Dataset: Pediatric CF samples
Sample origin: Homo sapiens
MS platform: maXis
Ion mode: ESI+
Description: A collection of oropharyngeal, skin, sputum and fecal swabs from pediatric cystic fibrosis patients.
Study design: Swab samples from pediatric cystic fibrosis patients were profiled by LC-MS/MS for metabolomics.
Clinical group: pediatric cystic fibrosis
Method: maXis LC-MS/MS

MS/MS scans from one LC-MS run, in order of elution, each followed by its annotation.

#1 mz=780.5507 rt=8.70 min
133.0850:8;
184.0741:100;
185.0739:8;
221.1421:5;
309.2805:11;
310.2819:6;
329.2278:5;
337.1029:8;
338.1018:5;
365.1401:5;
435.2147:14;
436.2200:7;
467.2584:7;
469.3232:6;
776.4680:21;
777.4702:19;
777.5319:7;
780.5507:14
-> PC 36:5, C44H78NO8P, [M+H]+; phosphatidylcholine by its class-specific fragments. Only the total of carbons and double bonds is known.
Annotated peaks: 337.1029 C13H22O8P+ | 435.2147 C20H36O8P+ | 780.5507 C44H79NO8P+ precursor

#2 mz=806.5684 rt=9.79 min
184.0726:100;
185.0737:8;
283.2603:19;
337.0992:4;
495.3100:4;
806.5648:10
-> [M+H]+ of PC 38:6, C46H80NO8P (rule-based lipid annotation).
Annotated peaks: 184.0726 C5H15NO4P+

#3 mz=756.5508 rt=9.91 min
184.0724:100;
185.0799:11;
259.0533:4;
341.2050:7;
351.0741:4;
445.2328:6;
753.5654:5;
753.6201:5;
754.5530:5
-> Lipid: PC 34:3 (C42H78NO8P, [M+H]+). Only the total of carbons and double bonds is known.
Annotated peaks: 184.0724 C5H15NO4P+ | 185.0799 C9H13O4+ | 445.2328 C22H38O7P+

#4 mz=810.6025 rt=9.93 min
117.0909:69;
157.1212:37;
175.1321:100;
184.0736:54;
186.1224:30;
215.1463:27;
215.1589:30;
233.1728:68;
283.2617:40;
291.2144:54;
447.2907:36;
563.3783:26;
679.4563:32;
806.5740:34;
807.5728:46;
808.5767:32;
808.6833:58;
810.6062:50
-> Fragments are those of a phosphatidylcholine. Mass fits PC 38:4, C46H84NO8P, as [M+H]+.
Annotated peaks: 117.0909 C6H13O2+ | 157.1212 C9H17O2+ | 175.1321 C9H19O3+ | 184.0736 C5H15NO4P+ | 233.1728 C12H25O4+ | 283.2617 C18H35O2+ | 291.2144 C15H31O5+ | 447.2907 C26H42NO3P+• | 679.4563 C38H66NO7P+• | 810.6062 C46H85NO8P+ precursor
